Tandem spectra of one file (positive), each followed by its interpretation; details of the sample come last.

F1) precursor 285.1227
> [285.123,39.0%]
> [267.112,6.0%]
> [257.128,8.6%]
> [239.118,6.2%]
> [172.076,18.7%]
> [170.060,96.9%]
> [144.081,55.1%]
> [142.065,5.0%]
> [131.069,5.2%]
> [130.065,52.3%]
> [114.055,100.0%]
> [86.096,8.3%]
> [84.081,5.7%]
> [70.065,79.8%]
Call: The ion is C16H17N2O3+. Confidence 0.99. RT = 8.1 min.
Assigned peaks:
  285.123 C16H17N2O3+ precursor
  267.112 C16H15N2O2+ (H2O lost)
  257.128 C15H17N2O2+ (CO lost)
  239.118 C15H15N2O+ (CH2O2 lost)
  172.076 C11H10NO+
  170.060 C11H8NO+
  144.081 C10H10N+
  142.065 C10H8N+
  130.065 C9H8N+
  114.055 C5H8NO2+
  84.081 C5H10N+
  70.065 C4H8N+

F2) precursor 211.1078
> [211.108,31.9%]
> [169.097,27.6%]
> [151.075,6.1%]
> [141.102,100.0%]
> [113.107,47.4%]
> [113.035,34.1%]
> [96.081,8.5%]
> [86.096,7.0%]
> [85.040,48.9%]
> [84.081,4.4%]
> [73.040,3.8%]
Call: The ion is C10H15N2O3+. Confidence 0.94. RT = 8.1 min.
Assigned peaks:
  211.108 C10H15N2O3+ precursor
  169.097 C8H13N2O2+ (C2H2O lost)
  151.075 C9H11O2+ (CH4N2O lost)
  141.102 C7H13N2O+ (C3H2O2 lost)
  113.107 C6H13N2+ (C4H2O3 lost)
  113.035 C4H5N2O2+ (C6H10O lost)
  96.081 C6H10N+
  86.096 C5H12N+
  85.040 C3H5N2O+
  84.081 C5H10N+

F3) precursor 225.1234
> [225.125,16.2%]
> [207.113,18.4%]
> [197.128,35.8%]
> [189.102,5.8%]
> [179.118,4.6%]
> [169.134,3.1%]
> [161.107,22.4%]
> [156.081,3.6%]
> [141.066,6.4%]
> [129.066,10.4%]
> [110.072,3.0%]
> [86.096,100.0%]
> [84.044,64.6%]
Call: The ion is C11H17N2O3+. Likely class: Carboxylic acids and derivatives. Confidence 1.00. RT = 8.2 min.
Structure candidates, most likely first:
  Pyroglutamylleucine, CC(C)CC(NC(=O)C1CCC(=O)N1)C(=O)O as [M+H-H2O]+ 14%
  CC(C)CC1NC(=O)C(CCC(=O)O)NC1=O as [M+H-H2O]+ 13%
  CC(C)CC1NC(=O)C2CC(=O)CN2C1=O as [M+H]+ (in silico) 3%
  something else 70%
Assigned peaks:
  225.125 C11H17N2O3+ precursor
  207.113 C11H15N2O2+ (H2O lost)
  197.128 C10H17N2O2+ (CO lost)
  189.102 C11H13N2O+ (2 H2O lost)
  179.118 C10H15N2O+ (CH2O2 lost)
  161.107 C10H13N2+ (CH2O2 + H2O lost)
  141.066 C6H9N2O2+ (C5H8O lost)
  129.066 C5H9N2O2+ (C6H8O lost)
  86.096 C5H12N+
  84.044 C4H6NO+

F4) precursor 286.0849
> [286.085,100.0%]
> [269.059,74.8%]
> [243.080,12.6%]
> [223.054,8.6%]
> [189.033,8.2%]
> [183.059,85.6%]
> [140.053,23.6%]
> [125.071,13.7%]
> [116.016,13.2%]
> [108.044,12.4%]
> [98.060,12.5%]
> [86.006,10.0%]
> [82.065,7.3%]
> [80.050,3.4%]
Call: Tentative composition C11H16N3O4S+. Confidence 0.50. RT = 8.5 min.
Assigned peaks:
  286.085 C11H16N3O4S+ precursor
  269.059 C11H13N2O4S+ (NH3 lost)
  243.080 C10H15N2O3S+ (HNCO lost)
  223.054 C10H11N2O2S+ (CH5NO2 lost)
  189.033 C6H9N2O3S+ (C5H7NO lost)
  183.059 C8H11N2OS+
  140.053 C7H10NS+
  125.071 C6H9N2O+
  116.016 C4H6NOS+
  108.044 C6H6NO+
  98.060 C5H8NO+
  86.006 C3H4NS+
  82.065 C5H8N+

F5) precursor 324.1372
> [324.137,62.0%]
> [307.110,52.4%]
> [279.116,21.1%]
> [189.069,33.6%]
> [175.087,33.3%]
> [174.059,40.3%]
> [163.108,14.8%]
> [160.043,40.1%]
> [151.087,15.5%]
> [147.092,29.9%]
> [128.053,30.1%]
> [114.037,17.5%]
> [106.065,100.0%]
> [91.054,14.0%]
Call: The ion is C15H22N3O3S+. Confidence 1.00. RT = 8.5 min.
Assigned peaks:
  324.137 C15H22N3O3S+ precursor
  307.110 C15H19N2O3S+ (NH3 lost)
  279.116 C14H19N2O2S+ (CH3NO lost)
  189.069 C7H13N2O2S+
  175.087 C10H11N2O+
  174.059 C7H12NO2S+
  163.108 C6H15N2O3+
  160.043 C6H10NO2S+
  151.087 C8H11N2O+
  147.092 C9H11N2+
  128.053 C6H10NS+
  114.037 C5H8NS+
  106.065 C7H8N+
  91.054 C7H7+

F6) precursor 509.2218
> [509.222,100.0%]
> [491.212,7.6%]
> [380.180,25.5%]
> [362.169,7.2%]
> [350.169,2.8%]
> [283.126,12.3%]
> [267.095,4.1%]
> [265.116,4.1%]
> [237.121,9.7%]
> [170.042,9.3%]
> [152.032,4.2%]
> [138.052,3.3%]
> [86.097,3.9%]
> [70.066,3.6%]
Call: Ion C21H34N4NaO9+, likely [M+Na]+ of C21H34N4O9; structure open. Confidence 0.95. RT = 8.6 min.
Assigned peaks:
  509.222 C21H34N4NaO9+ precursor
  491.212 C21H32N4NaO8+ (H2O lost)
  380.180 C16H27N3NaO6+
  362.169 C16H25N3NaO5+
  350.169 C15H25N3NaO5+
  283.126 C11H20N2NaO5+
  267.095 C10H16N2NaO5+
  265.116 C11H18N2NaO4+
  237.121 C10H18N2NaO3+
  170.042 C5H9NNaO4+
  152.032 C5H7NNaO3+
  138.052 C5H9NNaO2+
  86.097 C5H12N+
  70.066 C4H8N+

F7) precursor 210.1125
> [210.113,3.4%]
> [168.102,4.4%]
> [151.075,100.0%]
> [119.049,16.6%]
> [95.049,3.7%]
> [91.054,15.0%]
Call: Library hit: COc1cc(CCNC(C)=O)ccc1O; C11H15NO3; [M+H]+. RT = 8.4 min.
Assigned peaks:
  210.113 C11H16NO3+ precursor
  168.102 C9H14NO2+ (C2H2O lost)
  151.075 C9H11O2+ from *CCc1ccc(O)c(OC)c1
  119.049 C8H7O+ (C3H9NO2 lost)
  95.049 C6H7O+
  91.054 C7H7+ benzyl/tropylium

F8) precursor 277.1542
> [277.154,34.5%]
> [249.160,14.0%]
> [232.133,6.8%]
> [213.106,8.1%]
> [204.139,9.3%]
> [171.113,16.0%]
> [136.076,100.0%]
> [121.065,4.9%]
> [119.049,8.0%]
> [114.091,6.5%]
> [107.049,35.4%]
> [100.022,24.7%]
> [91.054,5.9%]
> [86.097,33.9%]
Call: Level 2: Cyclo(Tyr-Leu) | C15H20N2O3 | [M+H]+ | CC(C)CC1NC(=O)C(Cc2ccc(O)cc2)NC1=O A positional isomer or stereoisomer could give the same spectrum. RT = 8.5 min.
Assigned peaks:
  277.154 C15H21N2O3+ precursor
  249.160 C14H21N2O2+ (CO lost)
  232.133 C14H18NO2+ (CH3NO lost)
  204.139 C13H18NO+ (C2H3NO2 lost)
  171.113 C8H15N2O2+
  136.076 C8H10NO+
  121.065 C8H9O+
  119.049 C8H7O+
  114.091 C6H12NO+
  107.049 C7H7O+
  91.054 C7H7+
  86.097 C5H12N+

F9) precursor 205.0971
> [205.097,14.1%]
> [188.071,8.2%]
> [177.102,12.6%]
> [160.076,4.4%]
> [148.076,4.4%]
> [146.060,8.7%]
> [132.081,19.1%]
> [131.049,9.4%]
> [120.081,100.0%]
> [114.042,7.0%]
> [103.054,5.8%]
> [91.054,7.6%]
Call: The ion is C11H13N2O2+. Confidence 1.00. RT = 8.1 min.
Assigned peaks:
  205.097 C11H13N2O2+ precursor
  188.071 C11H10NO2+ (NH3 lost)
  177.102 C10H13N2O+ (CO lost)
  160.076 C10H10NO+ (CH3NO lost)
  148.076 C9H10NO+ (C2H3NO lost)
  146.060 C9H8NO+ (C2H5NO lost)
  132.081 C9H10N+ (C2H3NO2 lost)
  131.049 C9H7O+ (C2H6N2O lost)
  120.081 C8H10N+ (C3H3NO2 lost)
  103.054 C8H7+
  91.054 C7H7+

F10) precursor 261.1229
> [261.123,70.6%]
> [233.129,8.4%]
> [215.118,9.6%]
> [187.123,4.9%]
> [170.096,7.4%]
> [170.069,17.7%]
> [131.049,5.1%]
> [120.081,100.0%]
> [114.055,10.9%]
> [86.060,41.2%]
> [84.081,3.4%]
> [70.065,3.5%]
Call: Level 3: C14H16N2O3 | [M+H]+ | cyclo(-L-Phe-D-6-Hyp) or isomer | O=C1C(Cc2ccccc2)NC(=O)C2(O)CCCN12 The spectrum does not separate it from cyclo(Phe-4-Hyp) (O=C1NC(Cc2ccccc2)C(=O)N2CC(O)CC12). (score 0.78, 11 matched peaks). RT = 8.0 min.
Assigned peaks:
  261.123 C14H17N2O3+ precursor
  215.118 C13H15N2O+ (CH2O2 lost)
  187.123 C12H15N2+ (C2H2O3 lost)
  170.096 C12H12N+ (C2H5NO3 lost)
  131.049 C9H7O+
  120.081 C8H10N+
  114.055 C5H8NO2+
  86.060 C4H8NO+
  70.065 C4H8N+

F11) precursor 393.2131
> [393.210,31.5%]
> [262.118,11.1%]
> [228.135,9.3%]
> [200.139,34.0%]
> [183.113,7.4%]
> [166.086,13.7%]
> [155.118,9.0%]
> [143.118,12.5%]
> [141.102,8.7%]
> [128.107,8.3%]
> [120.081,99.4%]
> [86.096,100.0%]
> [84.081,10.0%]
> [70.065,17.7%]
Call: Ion C19H29N4O5+, likely [M+H]+ of C19H28N4O5; structure open. Confidence 0.96. RT = 8.1 min.
Assigned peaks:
  393.210 C19H29N4O5+ precursor
  262.118 C13H16N3O3+
  228.135 C10H18N3O3+
  200.139 C9H18N3O2+
  183.113 C9H15N2O2+
  166.086 C9H12NO2+
  155.118 C8H15N2O+
  143.118 C7H15N2O+
  141.102 C7H13N2O+
  128.107 C7H14NO+
  120.081 C8H10N+
  86.096 C5H12N+
  84.081 C5H10N+
  70.065 C4H8N+

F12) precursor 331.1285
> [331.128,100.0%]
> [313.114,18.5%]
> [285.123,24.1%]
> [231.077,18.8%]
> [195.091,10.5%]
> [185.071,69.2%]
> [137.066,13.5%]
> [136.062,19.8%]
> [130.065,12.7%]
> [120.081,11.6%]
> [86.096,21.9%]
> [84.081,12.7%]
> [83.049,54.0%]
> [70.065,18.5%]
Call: Ion C17H19N2O5+, likely [M+H]+ of C17H18N2O5; structure open. Confidence 0.71. RT = 8.2 min.
Assigned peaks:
  331.128 C17H19N2O5+ precursor
  285.123 C16H17N2O3+ (CH2O2 lost)
  231.077 C12H11N2O3+
  195.091 C13H11N2+
  185.071 C11H9N2O+
  130.065 C9H8N+
  120.081 C8H10N+
  86.096 C5H12N+
  84.081 C5H10N+
  83.049 C5H7O+
  70.065 C4H8N+

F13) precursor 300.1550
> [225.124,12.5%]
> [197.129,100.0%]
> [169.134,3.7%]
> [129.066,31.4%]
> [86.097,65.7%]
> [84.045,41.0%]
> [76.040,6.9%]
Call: Ion C13H22N3O5+, likely [M+H]+ of C13H21N3O5; structure open. Confidence 0.80. RT = 8.4 min.
Assigned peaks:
  225.124 C11H17N2O3+ (C2H5NO2 lost)
  197.129 C10H17N2O2+
  129.066 C5H9N2O2+
  86.097 C5H12N+
  84.045 C4H6NO+
  76.040 C2H6NO2+

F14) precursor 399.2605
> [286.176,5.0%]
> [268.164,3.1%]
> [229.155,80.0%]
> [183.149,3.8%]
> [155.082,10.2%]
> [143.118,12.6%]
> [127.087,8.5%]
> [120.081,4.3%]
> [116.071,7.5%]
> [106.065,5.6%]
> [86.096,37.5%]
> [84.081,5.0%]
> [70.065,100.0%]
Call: Level 3: related to the [M+H]+ ion of diprotin A, CCC(C)C(N)C(=O)N1CCCC1C(=O)NC(C(=O)O)C(C)CC, with +C2H3NO (+57.0215 Da). 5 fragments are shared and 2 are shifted. Ion C19H35N4O5+, neutral C19H34N4O5. The scaffold is a hypothesis. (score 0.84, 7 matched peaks). RT = 8.1 min.
Assigned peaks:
  286.176 C13H24N3O4+
  229.155 C11H21N2O3+
  183.149 C10H19N2O+
  155.082 C7H11N2O2+
  143.118 C7H15N2O+
  127.087 C6H11N2O+
  116.071 C5H10NO2+
  86.096 C5H12N+
  70.065 C4H8N+

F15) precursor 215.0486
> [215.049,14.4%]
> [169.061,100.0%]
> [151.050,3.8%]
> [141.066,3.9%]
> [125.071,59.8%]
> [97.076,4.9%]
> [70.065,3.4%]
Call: Tentative composition C8H11N2O3S+. Confidence 0.80. RT = 8.4 min.
Assigned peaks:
  215.049 C8H11N2O3S+ precursor
  169.061 C7H9N2O3+ (CH2S lost)
  125.071 C6H9N2O+ (C2H2O2S lost)
  97.076 C5H9N2+

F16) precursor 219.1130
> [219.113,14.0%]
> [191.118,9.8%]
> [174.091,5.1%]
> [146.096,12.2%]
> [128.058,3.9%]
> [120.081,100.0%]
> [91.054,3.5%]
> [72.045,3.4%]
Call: The ion is C12H15N2O2+. Confidence 1.00. RT = 8.4 min.
Assigned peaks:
  219.113 C12H15N2O2+ precursor
  191.118 C11H15N2O+ (CO lost)
  174.091 C11H12NO+ (CH3NO lost)
  146.096 C10H12N+ (C2H3NO2 lost)
  120.081 C8H10N+ (C4H5NO2 lost)

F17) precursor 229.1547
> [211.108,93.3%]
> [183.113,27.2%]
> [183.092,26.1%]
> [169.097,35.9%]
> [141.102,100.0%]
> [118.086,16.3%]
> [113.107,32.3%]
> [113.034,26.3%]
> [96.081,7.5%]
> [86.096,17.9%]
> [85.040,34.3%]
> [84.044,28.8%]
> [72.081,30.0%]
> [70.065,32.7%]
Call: The ion is C11H21N2O3+. Likely class: Carboxylic acids and derivatives. Confidence 1.00. Possibly an in-source product of F14. RT = 8.1 min.
Assigned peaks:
  183.113 C9H15N2O2+ (C2H6O lost)
  169.097 C8H13N2O2+ (C3H8O lost)
  141.102 C7H13N2O+ (C4H8O2 lost)
  118.086 C5H12NO2+
  113.107 C6H13N2+
  113.034 C4H5N2O2+
  96.081 C6H10N+
  86.096 C5H12N+
  85.040 C3H5N2O+
  84.044 C4H6NO+
  72.081 C4H10N+
  70.065 C4H8N+

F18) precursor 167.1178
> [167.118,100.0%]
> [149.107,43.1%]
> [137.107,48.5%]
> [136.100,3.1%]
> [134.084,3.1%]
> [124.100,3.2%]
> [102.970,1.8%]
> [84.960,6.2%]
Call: The ion is C9H15N2O+. Confidence 0.99. RT = 8.5 min.
Assigned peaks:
  167.118 C9H15N2O+ precursor
  149.107 C9H13N2+ (H2O lost)
  137.107 C8H13N2+ (CH2O lost)

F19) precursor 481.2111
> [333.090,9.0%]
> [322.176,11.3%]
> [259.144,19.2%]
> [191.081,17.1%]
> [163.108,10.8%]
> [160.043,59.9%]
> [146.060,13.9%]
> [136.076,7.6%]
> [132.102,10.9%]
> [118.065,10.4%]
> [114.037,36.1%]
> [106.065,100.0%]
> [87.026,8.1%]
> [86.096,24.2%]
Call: Ion C22H33N4O6S+, likely [M+H]+ of C22H32N4O6S; structure open. Confidence 0.98. RT = 8.3 min.
Structure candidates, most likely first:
  CC(C)CC(NC(=O)C(NC(=O)C(N)c1ccccc1)C1NC(C(=O)O)C(C)(C)S1)C(=O)O as [M+H]+ (in silico) 14%
  Pivampicillin, CC(C)(C)C(=O)OCOC(=O)C1N2C(=O)C(NC(=O)C(N)c3ccccc3)C2SC1(C)C as [M+NH4]+ 5%
  something else 81%
Assigned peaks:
  333.090 C16H17N2O4S+
  322.176 C16H24N3O4+
  259.144 C15H19N2O2+
  191.081 C10H11N2O2+
  163.108 C6H15N2O3+
  160.043 C6H10NO2S+
  146.060 C9H8NO+
  136.076 C8H10NO+
  132.102 C6H14NO2+
  118.065 C8H8N+
  114.037 C5H8NS+
  106.065 C7H8N+
  87.026 C4H7S+
  86.096 C5H12N+

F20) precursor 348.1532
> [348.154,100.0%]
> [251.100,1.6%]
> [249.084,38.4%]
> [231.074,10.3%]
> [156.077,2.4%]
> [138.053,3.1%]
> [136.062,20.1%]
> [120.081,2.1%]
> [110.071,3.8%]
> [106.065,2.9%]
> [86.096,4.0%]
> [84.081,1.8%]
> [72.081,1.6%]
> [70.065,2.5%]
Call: The ion is C15H23N3NaO5+. Another ion of the same compound would help confirm this. Confidence 0.98. RT = 8.3 min.
Assigned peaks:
  348.154 C15H23N3NaO5+ precursor
  251.100 C10H16N2NaO4+ (C5H7NO lost)
  249.084 C10H14N2NaO4+ (C5H9NO lost)
  231.074 C10H12N2NaO3+
  156.077 C6H10N3O2+
  138.053 C5H9NNaO2+
  120.081 C8H10N+
  110.071 C5H8N3+
  106.065 C7H8N+
  86.096 C5H12N+
  84.081 C5H10N+
  72.081 C4H10N+
  70.065 C4H8N+

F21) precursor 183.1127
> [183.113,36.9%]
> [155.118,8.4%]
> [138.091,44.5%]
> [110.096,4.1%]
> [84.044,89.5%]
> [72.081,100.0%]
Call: The ion is C9H15N2O2+. May be an in-source fragment. Confidence 0.99. RT = 8.0 min.
Assigned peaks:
  183.113 C9H15N2O2+ precursor
  155.118 C8H15N2O+ (CO lost)
  138.091 C8H12NO+ (CH3NO lost)
  110.096 C7H12N+ (C2H3NO2 lost)
  84.044 C4H6NO+ (C5H9NO lost)
  72.081 C4H10N+

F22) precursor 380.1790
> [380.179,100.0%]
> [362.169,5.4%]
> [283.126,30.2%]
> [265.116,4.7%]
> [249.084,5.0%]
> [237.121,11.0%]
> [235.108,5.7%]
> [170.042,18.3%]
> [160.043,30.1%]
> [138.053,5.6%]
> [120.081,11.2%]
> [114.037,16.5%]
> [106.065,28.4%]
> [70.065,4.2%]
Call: Ion C16H27N3NaO6+, likely [M+Na]+ of C16H27N3O6; structure open. Confidence 0.99. RT = 8.4 min.
Assigned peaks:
  380.179 C16H27N3NaO6+ precursor
  362.169 C16H25N3NaO5+ (H2O lost)
  283.126 C11H20N2NaO5+ (C5H7NO lost)
  265.116 C11H18N2NaO4+
  249.084 C10H14N2NaO4+
  237.121 C10H18N2NaO3+
  235.108 C12H15N2O3+
  170.042 C5H9NNaO4+
  138.053 C5H9NNaO2+
  120.081 C8H10N+
  106.065 C7H8N+
  70.065 C4H8N+

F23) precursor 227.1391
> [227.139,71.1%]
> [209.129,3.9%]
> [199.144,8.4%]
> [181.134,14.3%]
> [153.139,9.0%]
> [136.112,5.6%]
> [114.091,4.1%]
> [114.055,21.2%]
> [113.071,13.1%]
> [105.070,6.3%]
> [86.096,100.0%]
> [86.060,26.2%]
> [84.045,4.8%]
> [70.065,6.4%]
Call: Ion C11H19N2O3+, likely [M+H]+ of C11H18N2O3; structure open. Likely class: Carboxylic acids and derivatives. Confidence 0.95. RT = 8.1 min.
Structure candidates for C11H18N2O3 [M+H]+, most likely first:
  CC(C)CC1NC(=O)C2C(O)CCN2C1=O 27%
  cyclo(L-Leu-L-4-Hyp), CC(C)CC1NC(=O)C2CC(O)CN2C1=O 12%
  cyclo(2-Hydroxy-Pro-Leu), CC(C)CC1NC(=O)C2(O)CCCN2C1=O 9%
  CCC(C)C1NC(=O)C2C(O)CCN2C1=O 6%
  CC(C)CC1N=C(O)C2CCC(O)N2C1=O 6%
  something else 40%
Assigned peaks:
  227.139 C11H19N2O3+ precursor
  199.144 C10H19N2O2+ (CO lost)
  181.134 C10H17N2O+ (CH2O2 lost)
  153.139 C9H17N2+ (C2H2O3 lost)
  136.112 C9H14N+ (C2H5NO3 lost)
  114.091 C6H12NO+
  114.055 C5H8NO2+
  113.071 C5H9N2O+
  105.070 C8H9+
  86.096 C5H12N+
  86.060 C4H8NO+
  84.045 C4H6NO+
  70.065 C4H8N+

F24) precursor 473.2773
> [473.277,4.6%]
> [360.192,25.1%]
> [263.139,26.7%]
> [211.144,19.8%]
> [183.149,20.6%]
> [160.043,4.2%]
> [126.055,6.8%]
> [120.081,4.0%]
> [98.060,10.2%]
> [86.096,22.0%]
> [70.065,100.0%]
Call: Ion C25H37N4O5+, likely [M+H]+ of C25H36N4O5; structure open. Confidence 0.99. RT = 8.3 min.
Structure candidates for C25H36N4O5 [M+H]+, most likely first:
  CCC(C)C(N)C(=O)N1CCCC1C(=O)N1CCCC1C(=O)NC(Cc1ccccc1)C(=O)O (in silico) 12%
  CC(C)CC(N)C(=O)N1CCCC1C(=O)N1CCCC1C(=O)NC(Cc1ccccc1)C(=O)O (in silico) 6%
  something else 82%
Assigned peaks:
  473.277 C25H37N4O5+ precursor
  360.192 C19H26N3O4+
  263.139 C14H19N2O3+
  211.144 C11H19N2O2+
  183.149 C10H19N2O+
  126.055 C6H8NO2+
  120.081 C8H10N+
  98.060 C5H8NO+
  86.096 C5H12N+
  70.065 C4H8N+

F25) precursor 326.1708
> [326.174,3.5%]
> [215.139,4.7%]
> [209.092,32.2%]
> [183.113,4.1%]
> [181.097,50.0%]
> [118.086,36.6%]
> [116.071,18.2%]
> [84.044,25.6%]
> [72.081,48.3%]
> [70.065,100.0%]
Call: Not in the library, but it fragments like PyroGlu-Pro-Lys (NCCCCC(NC(=O)C1CCCN1C(=O)C1CCC(=O)N1)C(=O)O) offset by -29.0265 = -CH3N. 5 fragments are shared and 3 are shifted. Likely C15H23N3O5, observed as [M+H]+. Treat the relationship as a lead only. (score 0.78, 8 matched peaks). RT = 8.3 min.
Assigned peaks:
  326.174 C15H24N3O5+ precursor
  215.139 C10H19N2O3+
  209.092 C10H13N2O3+
  181.097 C9H13N2O2+
  118.086 C5H12NO2+
  84.044 C4H6NO+
  72.081 C4H10N+
  70.065 C4H8N+

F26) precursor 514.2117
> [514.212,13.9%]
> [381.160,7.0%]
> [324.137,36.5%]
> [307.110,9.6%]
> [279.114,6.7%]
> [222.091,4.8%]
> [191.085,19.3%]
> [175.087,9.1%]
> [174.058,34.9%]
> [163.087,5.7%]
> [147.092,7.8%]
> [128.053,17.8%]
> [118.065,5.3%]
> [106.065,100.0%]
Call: Ion C25H32N5O5S+, likely [M+H]+ of C25H31N5O5S; structure open. Confidence 0.91. RT = 8.4 min.
Structure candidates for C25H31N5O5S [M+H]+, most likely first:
  CC1(C)SC(CNC(=O)C(NC(=O)CNC(=O)C(N)c2ccccc2)c2ccccc2)NC1C(=O)O (in silico) 11%
  something else 89%
Assigned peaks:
  514.212 C25H32N5O5S+ precursor
  381.160 C17H25N4O4S+
  307.110 C15H19N2O3S+
  175.087 C10H11N2O+
  174.058 C7H12NO2S+
  163.087 C9H11N2O+
  147.092 C9H11N2+
  128.053 C6H10NS+
  118.065 C8H8N+
  106.065 C7H8N+

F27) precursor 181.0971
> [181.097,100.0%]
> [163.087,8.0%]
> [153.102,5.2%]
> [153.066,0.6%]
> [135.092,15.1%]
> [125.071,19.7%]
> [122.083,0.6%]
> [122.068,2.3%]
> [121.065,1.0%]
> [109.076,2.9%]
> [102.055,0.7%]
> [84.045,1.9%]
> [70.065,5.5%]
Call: The ion is C9H13N2O2+. Confidence 0.98. RT = 8.3 min.
Assigned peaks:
  181.097 C9H13N2O2+ precursor
  163.087 C9H11N2O+ (H2O lost)
  153.102 C8H13N2O+ (CO lost)
  135.092 C8H11N2+ (CH2O2 lost)
  125.071 C6H9N2O+ (C3H4O lost)
  121.065 C8H9O+ (CH4N2O lost)
  109.076 C6H9N2+ (C3H4O2 lost)
  84.045 C4H6NO+ (C5H7NO lost)
  70.065 C4H8N+

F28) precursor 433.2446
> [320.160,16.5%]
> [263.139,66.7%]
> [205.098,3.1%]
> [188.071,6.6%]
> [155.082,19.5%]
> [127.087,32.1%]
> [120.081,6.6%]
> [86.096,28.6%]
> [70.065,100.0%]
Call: Ion C22H33N4O5+, likely [M+H]+ of C22H32N4O5; structure open. Likely class: Polypeptides. Confidence 0.97. RT = 8.2 min.
Assigned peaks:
  320.160 C16H22N3O4+
  263.139 C14H19N2O3+
  188.071 C11H10NO2+
  155.082 C7H11N2O2+
  127.087 C6H11N2O+
  120.081 C8H10N+
  86.096 C5H12N+
  70.065 C4H8N+

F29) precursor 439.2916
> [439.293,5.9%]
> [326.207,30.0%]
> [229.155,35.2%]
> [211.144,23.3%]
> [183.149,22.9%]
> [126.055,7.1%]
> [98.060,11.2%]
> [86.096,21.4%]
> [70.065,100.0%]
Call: Ion C22H39N4O5+, likely [M+H]+ of C22H38N4O5; structure open. Confidence 1.00. RT = 8.1 min.
Structure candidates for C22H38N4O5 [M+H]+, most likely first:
  CC(C)CC(N)C(=O)N1CCCC1C(=O)N1CCCC1C(=O)NC(CC(C)C)C(=O)O 4%
  CCC(C)C(NC(=O)C1CCCN1C(=O)C1CCCN1C(=O)C(N)CC(C)C)C(=O)O (in silico) 4%
  CCC(C)C(N)C(=O)N1CCCC1C(=O)N1CCCC1C(=O)NC(C(=O)O)C(C)CC (in silico) 3%
  CCC(C)C(N)C(=O)N1CCCC1C(=O)N1CCCC1C(=O)NC(CC(C)C)C(=O)O (in silico) 3%
  something else 86%
Assigned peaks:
  439.293 C22H39N4O5+ precursor
  326.207 C16H28N3O4+
  229.155 C11H21N2O3+
  211.144 C11H19N2O2+
  183.149 C10H19N2O+
  126.055 C6H8NO2+
  98.060 C5H8NO+
  86.096 C5H12N+
  70.065 C4H8N+

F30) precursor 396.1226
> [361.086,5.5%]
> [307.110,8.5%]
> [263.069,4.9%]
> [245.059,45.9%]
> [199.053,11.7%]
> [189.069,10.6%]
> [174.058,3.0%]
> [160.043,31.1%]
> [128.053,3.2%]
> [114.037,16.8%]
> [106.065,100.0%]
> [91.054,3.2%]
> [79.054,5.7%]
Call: Ion C17H22N3O6S+, likely [M+H]+ of C17H21N3O6S; structure open. Likely class: Carboxylic acids and derivatives. Confidence 0.99. RT = 8.1 min.
Structure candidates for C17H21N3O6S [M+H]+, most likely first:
  CC1(C)SC(C(NC(=O)C(N)c2ccccc2)C(=O)O)N(C=O)C1C(=O)O 18%
  CC1(C)SC(C(NC(=O)C(NC=O)c2ccccc2)C(=O)O)NC1C(=O)O (in silico) 6%
  something else 76%
Assigned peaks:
  361.086 C17H17N2O5S+ (H2O + NH3 lost)
  307.110 C15H19N2O3S+ (C2H3NO3 lost)
  263.069 C9H15N2O5S+
  245.059 C9H13N2O4S+
  160.043 C6H10NO2S+
  114.037 C5H8NS+
  106.065 C7H8N+
  79.054 C6H7+

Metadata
MS platform: Q Exactive
Run type: blank
Method: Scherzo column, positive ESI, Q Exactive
Data set: Tomato Endophyte Positive Mode
Tags: Tomato, Endophyte
Accession: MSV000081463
